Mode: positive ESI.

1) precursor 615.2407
(495.1967, 100.0),(555.2187, 82.0) C28H36NaO10+,(435.1778, 43.3) C24H28NaO6+,(311.1637, 40.7),(187.0742, 35.0),(283.1680, 34.4),(393.1643, 14.7) C22H26NaO5+,(615.2416, 13.9) precursor,(375.1562, 13.6) C22H24NaO4+,(215.0692, 12.7),(329.1741, 12.1),(205.0856, 11.3),(159.0795, 9.4),(265.1577, 9.4)
Result: C30H40NaO12+; most likely C30H40O12 as [M+Na]+. No structure assigned. Retention 4.6 min.
Possible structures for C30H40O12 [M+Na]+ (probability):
Esulatin B, C=C1C(OC(C)=O)CC(=O)C(C)(C)C=CC(C)C(=O)C2(OC(C)=O)CC(C)(OC(C)=O)C(OC(C)=O)C2C1OC(C)=O 0.10
C=C1C(OC(C)=O)C(OC(C)=O)C(=O)C(C)(C)C=CC(C)C(=O)C2(OC(C)=O)CC(C)C(OC(C)=O)C2C1OC(C)=O 0.04
not listed 0.86

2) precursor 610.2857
(283.1682, 100.0) C19H23O2+,(311.1635, 94.1) C20H23O3+,(187.0738, 81.6) C12H11O2+,(215.0695, 42.7) C13H11O3+,(123.0795, 39.0) C8H11O+,(255.1727, 34.7) C18H23O+,(205.0852, 30.0) C12H13O3+,(293.1541, 23.4) C20H21O2+,(265.1570, 23.0) C19H21O+,(329.1739, 21.6) C20H25O4+,(385.1988, 19.9) C23H29O5+,(95.0846, 19.4) C7H11+,(297.1815, 17.7),(153.0912, 17.3) C9H13O2+
Result: C30H44NO12+; most likely C30H40O12 as [M+NH4]+. No structure assigned. Retention 4.7 min.
Possible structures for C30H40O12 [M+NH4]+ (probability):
C=C1C(OC(C)=O)C(OC(C)=O)C(=O)C(C)(C)C=CC(C)C(=O)C2(OC(C)=O)CC(C)C(OC(C)=O)C2C1OC(C)=O 0.09
Esulatin B, C=C1C(OC(C)=O)CC(=O)C(C)(C)C=CC(C)C(=O)C2(OC(C)=O)CC(C)(OC(C)=O)C(OC(C)=O)C2C1OC(C)=O 0.05
not listed 0.86

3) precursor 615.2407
(555.2193, 100.0) C28H36NaO10+,(495.1980, 95.2),(311.1634, 47.9),(435.1766, 40.7) C24H28NaO6+,(187.0747, 38.6),(283.1687, 29.2),(375.1558, 16.4) C22H24NaO4+,(615.2401, 15.9) precursor,(329.1739, 14.1),(293.1526, 13.7),(393.1656, 13.5) C22H26NaO5+,(205.0854, 13.0),(123.0804, 12.6) C8H11O+,(159.0796, 11.9)
Result: C30H40NaO12+; most likely C30H40O12 as [M+Na]+. No structure assigned. Retention 4.7 min.
Possible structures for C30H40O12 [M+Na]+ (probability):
Esulatin B, C=C1C(OC(C)=O)CC(=O)C(C)(C)C=CC(C)C(=O)C2(OC(C)=O)CC(C)(OC(C)=O)C(OC(C)=O)C2C1OC(C)=O 0.10
C=C1C(OC(C)=O)C(OC(C)=O)C(=O)C(C)(C)C=CC(C)C(=O)C2(OC(C)=O)CC(C)C(OC(C)=O)C2C1OC(C)=O 0.04
not listed 0.86

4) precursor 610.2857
(311.1637, 100.0) C20H23O3+,(283.1693, 65.6) C19H23O2+,(187.0749, 48.8) C12H11O2+,(265.1575, 37.2) C19H21O+,(123.0801, 30.5) C8H11O+,(255.1740, 26.2) C18H23O+,(329.1723, 19.6) C20H25O4+,(205.0839, 18.9) C12H13O3+,(95.0851, 17.1) C7H11+,(269.1533, 17.1) C18H21O2+,(159.0806, 16.7) C11H11O+,(153.0905, 14.7) C9H13O2+,(187.1085, 14.5),(241.1198, 14.4)
Result: C30H44NO12+; most likely C30H40O12 as [M+NH4]+. No structure assigned. Retention 4.7 min.
Possible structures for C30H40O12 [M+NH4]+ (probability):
C=C1C(OC(C)=O)C(OC(C)=O)C(=O)C(C)(C)C=CC(C)C(=O)C2(OC(C)=O)CC(C)C(OC(C)=O)C2C1OC(C)=O 0.09
Esulatin B, C=C1C(OC(C)=O)CC(=O)C(C)(C)C=CC(C)C(=O)C2(OC(C)=O)CC(C)(OC(C)=O)C(OC(C)=O)C2C1OC(C)=O 0.05
not listed 0.86

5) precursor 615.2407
(555.2189, 100.0) C28H36NaO10+,(495.1981, 92.5),(435.1766, 43.7) C24H28NaO6+,(311.1636, 40.6),(283.1683, 37.9),(187.0746, 36.5),(393.1662, 17.1),(375.1552, 16.8) C22H24NaO4+,(615.2404, 15.2) precursor,(123.0806, 13.8) C8H11O+,(293.1528, 11.7),(255.1732, 10.9),(329.1737, 10.2),(413.1942, 10.0)
Result: C30H40NaO12+; most likely C30H40O12 as [M+Na]+. No structure assigned. Retention 4.7 min.
Possible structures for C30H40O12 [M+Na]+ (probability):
Esulatin B, C=C1C(OC(C)=O)CC(=O)C(C)(C)C=CC(C)C(=O)C2(OC(C)=O)CC(C)(OC(C)=O)C(OC(C)=O)C2C1OC(C)=O 0.10
C=C1C(OC(C)=O)C(OC(C)=O)C(=O)C(C)(C)C=CC(C)C(=O)C2(OC(C)=O)CC(C)C(OC(C)=O)C2C1OC(C)=O 0.04
not listed 0.86

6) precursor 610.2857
(311.1638, 100.0) C20H23O3+,(283.1685, 80.3) C19H23O2+,(187.0744, 49.2) C12H11O2+,(123.0804, 41.4) C8H11O+,(215.0703, 35.2) C13H11O3+,(265.1577, 25.1) C19H21O+,(255.1738, 23.5) C18H23O+,(205.0862, 22.9) C12H13O3+,(329.1736, 22.2) C20H25O4+,(95.0853, 16.9) C7H11+,(227.1441, 16.4) C16H19O+,(371.1827, 15.4) C22H27O5+,(269.1515, 15.2) C18H21O2+,(301.1784, 14.5) C19H25O3+
Result: C30H44NO12+; most likely C30H40O12 as [M+NH4]+. No structure assigned. Retention 4.7 min.
Possible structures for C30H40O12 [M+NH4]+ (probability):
C=C1C(OC(C)=O)C(OC(C)=O)C(=O)C(C)(C)C=CC(C)C(=O)C2(OC(C)=O)CC(C)C(OC(C)=O)C2C1OC(C)=O 0.09
Esulatin B, C=C1C(OC(C)=O)CC(=O)C(C)(C)C=CC(C)C(=O)C2(OC(C)=O)CC(C)(OC(C)=O)C(OC(C)=O)C2C1OC(C)=O 0.05
not listed 0.86

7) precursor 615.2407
(555.2181, 100.0) C28H36NaO10+,(495.1974, 97.5),(311.1634, 50.4),(435.1762, 40.4) C24H28NaO6+,(187.0748, 34.8),(283.1685, 32.6),(375.1543, 20.8) C22H24NaO4+,(393.1659, 17.5),(123.0799, 16.1) C8H11O+,(615.2386, 14.8) precursor,(293.1521, 14.2),(265.1577, 13.3),(255.1736, 13.1),(353.1729, 12.7)
Result: C30H40NaO12+; most likely C30H40O12 as [M+Na]+. No structure assigned. Retention 4.7 min.
Possible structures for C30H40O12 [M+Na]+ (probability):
Esulatin B, C=C1C(OC(C)=O)CC(=O)C(C)(C)C=CC(C)C(=O)C2(OC(C)=O)CC(C)(OC(C)=O)C(OC(C)=O)C2C1OC(C)=O 0.10
C=C1C(OC(C)=O)C(OC(C)=O)C(=O)C(C)(C)C=CC(C)C(=O)C2(OC(C)=O)CC(C)C(OC(C)=O)C2C1OC(C)=O 0.04
not listed 0.86

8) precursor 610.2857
(311.1633, 100.0) C20H23O3+,(283.1689, 92.5) C19H23O2+,(187.0749, 58.8) C12H11O2+,(123.0802, 51.8) C8H11O+,(329.1742, 33.2) C20H25O4+,(255.1731, 30.5) C18H23O+,(265.1575, 30.2) C19H21O+,(159.0795, 23.3) C11H11O+,(227.1426, 20.6) C16H19O+,(293.1526, 20.1) C20H21O2+,(215.0705, 18.9) C13H11O3+,(343.1896, 18.4) C21H27O4+,(205.0854, 17.9) C12H13O3+,(371.1856, 13.9) C22H27O5+
Result: C30H44NO12+; most likely C30H40O12 as [M+NH4]+. No structure assigned. Retention 4.7 min.
Possible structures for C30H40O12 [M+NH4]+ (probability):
C=C1C(OC(C)=O)C(OC(C)=O)C(=O)C(C)(C)C=CC(C)C(=O)C2(OC(C)=O)CC(C)C(OC(C)=O)C2C1OC(C)=O 0.10
Esulatin B, C=C1C(OC(C)=O)CC(=O)C(C)(C)C=CC(C)C(=O)C2(OC(C)=O)CC(C)(OC(C)=O)C(OC(C)=O)C2C1OC(C)=O 0.05
not listed 0.85

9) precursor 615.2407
(555.2194, 100.0) C28H36NaO10+,(495.1981, 84.3),(311.1637, 43.4),(435.1768, 39.9) C24H28NaO6+,(187.0745, 34.0),(283.1695, 31.6),(375.1564, 19.2) C22H24NaO4+,(293.1527, 15.7),(393.1657, 15.0) C22H26NaO5+,(255.1736, 14.6),(265.1581, 13.7),(123.0804, 12.8) C8H11O+,(615.2393, 12.1) precursor,(205.0853, 11.8)
Result: C30H40NaO12+; most likely C30H40O12 as [M+Na]+. No structure assigned. Retention 4.7 min.
Possible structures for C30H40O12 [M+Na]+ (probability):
Esulatin B, C=C1C(OC(C)=O)CC(=O)C(C)(C)C=CC(C)C(=O)C2(OC(C)=O)CC(C)(OC(C)=O)C(OC(C)=O)C2C1OC(C)=O 0.10
C=C1C(OC(C)=O)C(OC(C)=O)C(=O)C(C)(C)C=CC(C)C(=O)C2(OC(C)=O)CC(C)C(OC(C)=O)C2C1OC(C)=O 0.04
not listed 0.86

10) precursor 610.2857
(311.1636, 100.0) C20H23O3+,(283.1690, 84.5) C19H23O2+,(187.0751, 62.9) C12H11O2+,(215.0695, 32.0) C13H11O3+,(123.0806, 31.9) C8H11O+,(255.1737, 26.8) C18H23O+,(265.1586, 24.2) C19H21O+,(329.1751, 24.0) C20H25O4+,(159.0809, 22.7) C11H11O+,(205.0869, 17.8) C12H13O3+,(269.1526, 14.2) C18H21O2+,(227.1420, 13.1) C16H19O+,(371.1857, 12.5) C22H27O5+,(293.1537, 11.7) C20H21O2+
Result: C30H44NO12+; most likely C30H40O12 as [M+NH4]+. No structure assigned. Retention 4.7 min.
Possible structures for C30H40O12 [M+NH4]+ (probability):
C=C1C(OC(C)=O)C(OC(C)=O)C(=O)C(C)(C)C=CC(C)C(=O)C2(OC(C)=O)CC(C)C(OC(C)=O)C2C1OC(C)=O 0.10
Esulatin B, C=C1C(OC(C)=O)CC(=O)C(C)(C)C=CC(C)C(=O)C2(OC(C)=O)CC(C)(OC(C)=O)C(OC(C)=O)C2C1OC(C)=O 0.05
not listed 0.85

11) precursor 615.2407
(555.2198, 100.0) C28H36NaO10+,(495.1986, 99.9),(311.1639, 41.8),(435.1768, 41.5) C24H28NaO6+,(283.1687, 34.6),(187.0748, 33.4) C12H11O2+,(375.1556, 20.1) C22H24NaO4+,(615.2402, 17.2) precursor,(393.1669, 15.2),(255.1734, 14.4),(329.1737, 13.1),(159.0802, 11.7) C11H11O+,(205.0856, 11.6),(123.0803, 11.3) C8H11O+
Result: C30H40NaO12+; most likely C30H40O12 as [M+Na]+. No structure assigned. Retention 4.8 min.
Possible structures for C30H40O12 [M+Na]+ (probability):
Esulatin B, C=C1C(OC(C)=O)CC(=O)C(C)(C)C=CC(C)C(=O)C2(OC(C)=O)CC(C)(OC(C)=O)C(OC(C)=O)C2C1OC(C)=O 0.10
C=C1C(OC(C)=O)C(OC(C)=O)C(=O)C(C)(C)C=CC(C)C(=O)C2(OC(C)=O)CC(C)C(OC(C)=O)C2C1OC(C)=O 0.04
not listed 0.86

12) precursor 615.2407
(555.2195, 100.0) C28H36NaO10+,(495.1981, 99.2),(311.1637, 42.2),(435.1766, 40.7) C24H28NaO6+,(187.0749, 37.5) C12H11O2+,(283.1689, 30.2),(375.1560, 17.5) C22H24NaO4+,(615.2399, 15.5) precursor,(205.0860, 15.2) C12H13O3+,(123.0801, 15.1) C8H11O+,(393.1663, 12.4),(329.1745, 12.3),(159.0801, 12.1) C11H11O+,(353.1742, 11.4)
Result: C30H40NaO12+; most likely C30H40O12 as [M+Na]+. No structure assigned. Retention 4.8 min.
Possible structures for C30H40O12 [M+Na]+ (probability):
Esulatin B, C=C1C(OC(C)=O)CC(=O)C(C)(C)C=CC(C)C(=O)C2(OC(C)=O)CC(C)(OC(C)=O)C(OC(C)=O)C2C1OC(C)=O 0.10
C=C1C(OC(C)=O)C(OC(C)=O)C(=O)C(C)(C)C=CC(C)C(=O)C2(OC(C)=O)CC(C)C(OC(C)=O)C2C1OC(C)=O 0.04
not listed 0.86

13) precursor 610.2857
(311.1637, 100.0) C20H23O3+,(283.1683, 93.9) C19H23O2+,(187.0750, 82.1) C12H11O2+,(123.0806, 53.7) C8H11O+,(255.1732, 44.2) C18H23O+,(215.0699, 29.2) C13H11O3+,(265.1586, 28.0) C19H21O+,(293.1538, 23.7) C20H21O2+,(269.1534, 20.6) C18H21O2+,(329.1735, 20.1) C20H25O4+,(159.0790, 19.0) C11H11O+,(325.1794, 18.0) C21H25O3+,(213.1259, 18.0) C15H17O+,(55.0550, 14.6) C4H7+
Result: C30H44NO12+; most likely C30H40O12 as [M+NH4]+. No structure assigned. Retention 4.8 min.
Possible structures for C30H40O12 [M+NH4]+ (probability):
C=C1C(OC(C)=O)C(OC(C)=O)C(=O)C(C)(C)C=CC(C)C(=O)C2(OC(C)=O)CC(C)C(OC(C)=O)C2C1OC(C)=O 0.09
Esulatin B, C=C1C(OC(C)=O)CC(=O)C(C)(C)C=CC(C)C(=O)C2(OC(C)=O)CC(C)(OC(C)=O)C(OC(C)=O)C2C1OC(C)=O 0.05
not listed 0.86

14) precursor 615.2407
(555.2195, 100.0) C28H36NaO10+,(495.1982, 99.7),(435.1767, 43.3) C24H28NaO6+,(311.1635, 39.5),(283.1686, 35.7),(187.0751, 33.4) C12H11O2+,(375.1552, 21.1) C22H24NaO4+,(615.2402, 15.4) precursor,(393.1657, 14.9) C22H26NaO5+,(329.1740, 13.8),(205.0850, 13.2),(123.0804, 12.7) C8H11O+,(159.0801, 12.2) C11H11O+,(255.1734, 12.1)
Result: C30H40NaO12+; most likely C30H40O12 as [M+Na]+. No structure assigned. Retention 4.8 min.
Possible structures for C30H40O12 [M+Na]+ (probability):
Esulatin B, C=C1C(OC(C)=O)CC(=O)C(C)(C)C=CC(C)C(=O)C2(OC(C)=O)CC(C)(OC(C)=O)C(OC(C)=O)C2C1OC(C)=O 0.10
C=C1C(OC(C)=O)C(OC(C)=O)C(=O)C(C)(C)C=CC(C)C(=O)C2(OC(C)=O)CC(C)C(OC(C)=O)C2C1OC(C)=O 0.04
not listed 0.86

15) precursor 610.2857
(311.1634, 100.0) C20H23O3+,(283.1689, 86.2) C19H23O2+,(187.0752, 58.8) C12H11O2+,(123.0799, 40.7) C8H11O+,(215.0696, 29.5) C13H11O3+,(255.1734, 24.3) C18H23O+,(269.1512, 24.0) C18H21O2+,(329.1745, 23.9) C20H25O4+,(265.1573, 18.6) C19H21O+,(293.1522, 16.5) C20H21O2+,(159.0792, 16.3) C11H11O+,(241.1222, 16.1) C16H17O2+,(227.1055, 15.1) C15H15O2+,(227.1432, 13.9) C16H19O+
Result: C30H44NO12+; most likely C30H40O12 as [M+NH4]+. No structure assigned. Retention 4.8 min.
Possible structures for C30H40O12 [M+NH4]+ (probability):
C=C1C(OC(C)=O)C(OC(C)=O)C(=O)C(C)(C)C=CC(C)C(=O)C2(OC(C)=O)CC(C)C(OC(C)=O)C2C1OC(C)=O 0.10
Esulatin B, C=C1C(OC(C)=O)CC(=O)C(C)(C)C=CC(C)C(=O)C2(OC(C)=O)CC(C)(OC(C)=O)C(OC(C)=O)C2C1OC(C)=O 0.05
not listed 0.85

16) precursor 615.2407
(555.2196, 100.0) C28H36NaO10+,(495.1984, 92.8),(435.1773, 46.3) C24H28NaO6+,(283.1687, 37.6),(311.1635, 37.5),(187.0748, 36.2),(375.1559, 21.5) C22H24NaO4+,(615.2398, 18.1) precursor,(123.0801, 16.8) C8H11O+,(205.0850, 16.5),(329.1734, 15.6),(393.1668, 14.6),(159.0806, 13.7) C11H11O+,(255.1735, 13.5)
Result: C30H40NaO12+; most likely C30H40O12 as [M+Na]+. No structure assigned. Retention 4.8 min.
Possible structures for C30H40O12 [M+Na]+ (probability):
Esulatin B, C=C1C(OC(C)=O)CC(=O)C(C)(C)C=CC(C)C(=O)C2(OC(C)=O)CC(C)(OC(C)=O)C(OC(C)=O)C2C1OC(C)=O 0.10
C=C1C(OC(C)=O)C(OC(C)=O)C(=O)C(C)(C)C=CC(C)C(=O)C2(OC(C)=O)CC(C)C(OC(C)=O)C2C1OC(C)=O 0.04
not listed 0.86

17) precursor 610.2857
(283.1687, 100.0) C19H23O2+,(311.1634, 98.4) C20H23O3+,(187.0746, 72.2) C12H11O2+,(123.0801, 46.3) C8H11O+,(255.1726, 34.7) C18H23O+,(159.0800, 28.6) C11H11O+,(265.1580, 28.3) C19H21O+,(215.0681, 28.0),(233.0799, 24.2) C13H13O4+,(205.0859, 24.0) C12H13O3+,(329.1736, 23.4) C20H25O4+,(227.1420, 22.2) C16H19O+,(371.1821, 18.0) C22H27O5+,(269.1516, 16.0) C18H21O2+
Result: C30H44NO12+; most likely C30H40O12 as [M+NH4]+. No structure assigned. Retention 4.8 min.
Possible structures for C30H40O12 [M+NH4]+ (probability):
C=C1C(OC(C)=O)C(OC(C)=O)C(=O)C(C)(C)C=CC(C)C(=O)C2(OC(C)=O)CC(C)C(OC(C)=O)C2C1OC(C)=O 0.10
Esulatin B, C=C1C(OC(C)=O)CC(=O)C(C)(C)C=CC(C)C(=O)C2(OC(C)=O)CC(C)(OC(C)=O)C(OC(C)=O)C2C1OC(C)=O 0.05
not listed 0.85

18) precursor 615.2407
(555.2197, 100.0) C28H36NaO10+,(495.1976, 93.9),(311.1637, 43.0),(435.1772, 38.1) C24H28NaO6+,(283.1686, 35.9),(187.0747, 35.4),(375.1554, 20.7) C22H24NaO4+,(123.0804, 18.3) C8H11O+,(615.2393, 17.3) precursor,(393.1665, 15.8),(329.1740, 14.0),(293.1526, 13.2),(265.1583, 13.1),(255.1734, 11.2)
Result: C30H40NaO12+; most likely C30H40O12 as [M+Na]+. No structure assigned. Retention 4.8 min.
Possible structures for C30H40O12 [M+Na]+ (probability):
Esulatin B, C=C1C(OC(C)=O)CC(=O)C(C)(C)C=CC(C)C(=O)C2(OC(C)=O)CC(C)(OC(C)=O)C(OC(C)=O)C2C1OC(C)=O 0.10
C=C1C(OC(C)=O)C(OC(C)=O)C(=O)C(C)(C)C=CC(C)C(=O)C2(OC(C)=O)CC(C)C(OC(C)=O)C2C1OC(C)=O 0.04
not listed 0.86

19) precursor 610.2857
(311.1632, 100.0) C20H23O3+,(283.1686, 81.6) C19H23O2+,(187.0738, 65.6) C12H11O2+,(123.0809, 55.2) C8H11O+,(215.0691, 30.4) C13H11O3+,(293.1529, 26.8) C20H21O2+,(205.0843, 26.6) C12H13O3+,(255.1739, 25.7) C18H23O+,(353.1757, 21.3) C22H25O4+,(301.1775, 21.1) C19H25O3+,(371.1867, 18.3) C22H27O5+,(161.0947, 18.2) C11H13O+,(413.1922, 17.8) C24H29O6+,(173.0947, 17.2) C12H13O+
Result: C30H44NO12+; most likely C30H40O12 as [M+NH4]+. No structure assigned. Retention 4.8 min.
Possible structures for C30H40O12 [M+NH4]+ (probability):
C=C1C(OC(C)=O)C(OC(C)=O)C(=O)C(C)(C)C=CC(C)C(=O)C2(OC(C)=O)CC(C)C(OC(C)=O)C2C1OC(C)=O 0.09
Esulatin B, C=C1C(OC(C)=O)CC(=O)C(C)(C)C=CC(C)C(=O)C2(OC(C)=O)CC(C)(OC(C)=O)C(OC(C)=O)C2C1OC(C)=O 0.05
not listed 0.86

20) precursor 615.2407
(555.2195, 100.0) C28H36NaO10+,(495.1976, 91.9),(435.1765, 45.4) C24H28NaO6+,(187.0747, 40.9),(311.1637, 34.3),(283.1696, 24.8),(393.1667, 18.3),(159.0798, 18.2) C11H11O+,(375.1560, 15.6) C22H24NaO4+,(265.1578, 14.2),(123.0795, 13.8),(329.1739, 12.8),(353.1721, 11.5),(255.1730, 10.8)
Result: C30H40NaO12+; most likely C30H40O12 as [M+Na]+. No structure assigned. Retention 4.9 min.
Possible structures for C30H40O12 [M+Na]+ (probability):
Esulatin B, C=C1C(OC(C)=O)CC(=O)C(C)(C)C=CC(C)C(=O)C2(OC(C)=O)CC(C)(OC(C)=O)C(OC(C)=O)C2C1OC(C)=O 0.10
C=C1C(OC(C)=O)C(OC(C)=O)C(=O)C(C)(C)C=CC(C)C(=O)C2(OC(C)=O)CC(C)C(OC(C)=O)C2C1OC(C)=O 0.04
not listed 0.86

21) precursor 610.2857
(311.1639, 100.0) C20H23O3+,(283.1688, 92.0) C19H23O2+,(187.0743, 50.4) C12H11O2+,(255.1729, 36.9) C18H23O+,(123.0801, 34.2) C8H11O+,(227.1421, 33.3) C16H19O+,(329.1727, 25.0) C20H25O4+,(269.1530, 23.3) C18H21O2+,(265.1581, 23.2) C19H21O+,(215.0700, 22.6) C13H11O3+,(371.1837, 20.2) C22H27O5+,(241.1244, 19.6) C16H17O2+,(143.0849, 16.0) C11H11+,(159.0788, 16.0)
Result: C30H44NO12+; most likely C30H40O12 as [M+NH4]+. No structure assigned. Retention 4.9 min.
Possible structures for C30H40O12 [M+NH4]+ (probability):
C=C1C(OC(C)=O)C(OC(C)=O)C(=O)C(C)(C)C=CC(C)C(=O)C2(OC(C)=O)CC(C)C(OC(C)=O)C2C1OC(C)=O 0.09
Esulatin B, C=C1C(OC(C)=O)CC(=O)C(C)(C)C=CC(C)C(=O)C2(OC(C)=O)CC(C)(OC(C)=O)C(OC(C)=O)C2C1OC(C)=O 0.05
not listed 0.86

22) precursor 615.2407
(555.2189, 100.0) C28H36NaO10+,(495.1975, 98.7),(311.1635, 50.7),(435.1761, 43.3) C24H28NaO6+,(283.1684, 41.0),(187.0749, 37.5) C12H11O2+,(375.1550, 20.6) C22H24NaO4+,(615.2385, 17.2) precursor,(255.1730, 15.1),(393.1664, 13.9),(353.1726, 13.8),(123.0803, 13.6) C8H11O+,(329.1730, 13.0),(159.0802, 12.3) C11H11O+
Result: C30H40NaO12+; most likely C30H40O12 as [M+Na]+. No structure assigned. Retention 4.9 min.
Possible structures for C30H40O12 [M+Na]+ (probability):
Esulatin B, C=C1C(OC(C)=O)CC(=O)C(C)(C)C=CC(C)C(=O)C2(OC(C)=O)CC(C)(OC(C)=O)C(OC(C)=O)C2C1OC(C)=O 0.10
C=C1C(OC(C)=O)C(OC(C)=O)C(=O)C(C)(C)C=CC(C)C(=O)C2(OC(C)=O)CC(C)C(OC(C)=O)C2C1OC(C)=O 0.04
not listed 0.86

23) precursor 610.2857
(311.1640, 100.0) C20H23O3+,(187.0740, 85.1) C12H11O2+,(283.1685, 69.6) C19H23O2+,(227.1421, 54.9) C16H19O+,(95.0848, 49.0) C7H11+,(227.1049, 45.4) C15H15O2+,(329.1747, 43.4) C20H25O4+,(159.0769, 38.8),(255.1720, 37.3) C18H23O+,(205.0864, 36.5) C12H13O3+,(353.1741, 33.7) C22H25O4+,(123.0810, 33.2) C8H11O+,(265.1573, 30.3) C19H21O+,(215.0711, 27.2) C13H11O3+
Result: C30H44NO12+; most likely C30H40O12 as [M+NH4]+. No structure assigned. Retention 4.9 min.
Possible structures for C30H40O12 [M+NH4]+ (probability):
C=C1C(OC(C)=O)C(OC(C)=O)C(=O)C(C)(C)C=CC(C)C(=O)C2(OC(C)=O)CC(C)C(OC(C)=O)C2C1OC(C)=O 0.09
Esulatin B, C=C1C(OC(C)=O)CC(=O)C(C)(C)C=CC(C)C(=O)C2(OC(C)=O)CC(C)(OC(C)=O)C(OC(C)=O)C2C1OC(C)=O 0.05
not listed 0.86

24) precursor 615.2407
(555.2194, 100.0) C28H36NaO10+,(495.1973, 87.0),(311.1636, 47.5),(435.1767, 44.9) C24H28NaO6+,(283.1682, 35.8),(187.0741, 33.6),(375.1545, 21.1) C22H24NaO4+,(615.2380, 18.8) precursor,(393.1658, 17.0),(293.1514, 15.1),(329.1746, 12.9),(177.0902, 12.6),(413.1944, 12.3),(159.0809, 11.4) C11H11O+
Result: C30H40NaO12+; most likely C30H40O12 as [M+Na]+. No structure assigned. Retention 4.9 min.
Possible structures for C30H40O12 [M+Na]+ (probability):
Esulatin B, C=C1C(OC(C)=O)CC(=O)C(C)(C)C=CC(C)C(=O)C2(OC(C)=O)CC(C)(OC(C)=O)C(OC(C)=O)C2C1OC(C)=O 0.10
C=C1C(OC(C)=O)C(OC(C)=O)C(=O)C(C)(C)C=CC(C)C(=O)C2(OC(C)=O)CC(C)C(OC(C)=O)C2C1OC(C)=O 0.04
not listed 0.86

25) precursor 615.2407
(495.1978, 100.0),(555.2182, 73.5) C28H36NaO10+,(187.0748, 44.3),(435.1770, 39.5) C24H28NaO6+,(311.1639, 38.0),(283.1674, 32.1),(159.0816, 21.2) C11H11O+,(615.2401, 15.1) precursor,(393.1643, 14.1) C22H26NaO5+,(215.0682, 13.5),(375.1538, 12.1) C22H24NaO4+,(353.1736, 11.5),(329.1737, 10.5),(123.0809, 10.5) C8H11O+
Result: C30H40NaO12+; most likely C30H40O12 as [M+Na]+. No structure assigned. Retention 4.9 min.
Possible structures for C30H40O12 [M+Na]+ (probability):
Esulatin B, C=C1C(OC(C)=O)CC(=O)C(C)(C)C=CC(C)C(=O)C2(OC(C)=O)CC(C)(OC(C)=O)C(OC(C)=O)C2C1OC(C)=O 0.10
C=C1C(OC(C)=O)C(OC(C)=O)C(=O)C(C)(C)C=CC(C)C(=O)C2(OC(C)=O)CC(C)C(OC(C)=O)C2C1OC(C)=O 0.04
not listed 0.86

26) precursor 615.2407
(555.2164, 100.0) C28H36NaO10+,(495.1960, 93.2) C26H32NaO8+,(311.1628, 50.1),(187.0741, 35.7),(283.1689, 34.3),(435.1755, 33.0) C24H28NaO6+,(329.1724, 25.6),(247.0938, 15.6) C12H16NaO4+,(159.0806, 14.9) C11H11O+,(615.2366, 13.3) precursor,(413.1927, 12.9),(393.1635, 12.6) C22H26NaO5+,(91.0128, 11.5),(229.0824, 10.9) C12H14NaO3+
Result: C30H40NaO12+; most likely C30H40O12 as [M+Na]+. No structure assigned. Retention 4.9 min.
Possible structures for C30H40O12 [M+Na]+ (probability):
Esulatin B, C=C1C(OC(C)=O)CC(=O)C(C)(C)C=CC(C)C(=O)C2(OC(C)=O)CC(C)(OC(C)=O)C(OC(C)=O)C2C1OC(C)=O 0.10
C=C1C(OC(C)=O)C(OC(C)=O)C(=O)C(C)(C)C=CC(C)C(=O)C2(OC(C)=O)CC(C)C(OC(C)=O)C2C1OC(C)=O 0.04
not listed 0.86

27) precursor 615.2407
(555.2195, 100.0) C28H36NaO10+,(495.1982, 95.7),(187.0744, 58.1),(311.1638, 53.7),(329.1723, 44.3),(205.0858, 39.0) C12H13O3+,(435.1770, 37.5) C24H28NaO6+,(393.1634, 36.9) C22H26NaO5+,(375.1556, 28.9) C22H24NaO4+,(615.2469, 28.5) precursor,(233.0800, 25.3),(283.1701, 25.2) C19H23O2+,(215.0658, 25.0) C11H12NaO3+,(265.1564, 24.9)
Result: C30H40NaO12+; most likely C30H40O12 as [M+Na]+. No structure assigned. Retention 5.0 min.
Possible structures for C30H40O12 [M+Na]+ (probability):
Esulatin B, C=C1C(OC(C)=O)CC(=O)C(C)(C)C=CC(C)C(=O)C2(OC(C)=O)CC(C)(OC(C)=O)C(OC(C)=O)C2C1OC(C)=O 0.09
C=C1C(OC(C)=O)C(OC(C)=O)C(=O)C(C)(C)C=CC(C)C(=O)C2(OC(C)=O)CC(C)C(OC(C)=O)C2C1OC(C)=O 0.04
not listed 0.87

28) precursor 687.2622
(613.2242, 100.0),(553.2025, 96.0),(299.1629, 30.8),(493.1837, 27.5) C26H30NaO8+,(327.1574, 26.6),(245.0806, 24.6),(687.2582, 19.5) precursor,(281.1531, 17.4),(203.0697, 17.3),(309.1477, 14.5),(341.1729, 12.4),(451.1706, 12.1) C24H28NaO7+,(253.1568, 11.7),(123.0793, 11.0)
Result: C33H44NaO14+; most likely C33H44O14 as [M+Na]+. No structure assigned. Retention 5.0 min.

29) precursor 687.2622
(553.2031, 100.0),(613.2255, 81.7),(687.2606, 30.6) precursor,(203.0682, 19.9) C10H12NaO3+,(493.1845, 18.5),(299.1624, 17.5),(451.1710, 17.5),(281.1521, 15.1),(309.1474, 13.4),(341.1731, 10.3),(327.1613, 10.3) C20H23O4+,(123.0788, 9.4) C6H12NaO+,(175.0768, 8.7) C11H11O2+,(387.1749, 6.8) C20H28NaO6+
Result: C33H44NaO14+; most likely C33H44O14 as [M+Na]+. No structure assigned. Retention 5.0 min.

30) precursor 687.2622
(553.2029, 100.0),(613.2250, 82.8),(687.2635, 21.2) precursor,(281.1531, 18.9),(493.1817, 17.3) C26H30NaO8+,(299.1656, 16.0) C19H23O3+,(309.1479, 14.5),(175.0745, 14.2),(451.1710, 14.0),(327.1580, 13.4),(245.0787, 11.4),(369.1685, 10.5),(253.1580, 9.6),(263.0896, 8.3)
Result: C33H44NaO14+; most likely C33H44O14 as [M+Na]+. No structure assigned. Retention 5.0 min.

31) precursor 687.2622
(553.2038, 100.0),(613.2242, 93.4),(687.2616, 25.2) precursor,(299.1638, 22.5),(203.0708, 19.1) C12H11O3+,(309.1477, 18.5),(493.1801, 17.4) C26H30NaO8+,(281.1512, 17.3),(451.1704, 13.9) C24H28NaO7+,(245.0786, 9.8),(429.1910, 9.7),(327.1599, 9.3),(95.0850, 9.2) C7H11+,(369.1686, 7.7)
Result: C33H44NaO14+; most likely C33H44O14 as [M+Na]+. No structure assigned. Retention 5.0 min.

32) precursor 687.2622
(553.2034, 100.0),(613.2253, 83.8),(299.1636, 36.5),(687.2596, 29.3) precursor,(281.1539, 27.5),(341.1718, 23.4),(493.1809, 19.9) C26H30NaO8+,(245.0798, 19.6),(451.1740, 18.4),(309.1468, 18.0),(327.1590, 17.0),(123.0423, 16.3) C5H8NaO2+,(203.0687, 15.9),(83.0480, 14.1)
Result: C33H44NaO14+; most likely C33H44O14 as [M+Na]+. No structure assigned. Retention 5.1 min.

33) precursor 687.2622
(613.2241, 100.0),(553.2036, 96.1),(327.1578, 27.8),(309.1476, 23.9),(128.9534, 23.4),(451.1702, 22.6) C24H28NaO7+,(299.1623, 22.3),(245.0824, 20.1) C14H13O4+,(493.1822, 16.5) C26H30NaO8+,(263.1433, 14.6) C19H19O+,(687.2682, 14.4) precursor,(203.0718, 12.4) C12H11O3+,(253.1580, 12.0),(331.1289, 11.3) C20H20NaO3+
Result: C33H44NaO14+; most likely C33H44O14 as [M+Na]+. No structure assigned. Retention 5.1 min.

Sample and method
Organism or sample type: Euphorbia amygdaloides ssp semiperfoliata
Preparation in this study: Plant extract and fractions analysed by supercritical fluid chromatography (CO2 with ethanol) on an Agilent 6540 QTOF.
Sample: method: SFC-QTOF MS/MS, Agilent 6540, CO2 with ethanol
Title: SFC-MS/MS of extract and fractions from Euphorbia amygdaloides ssp semiperfoliata (Euphorbiaceae, plant)
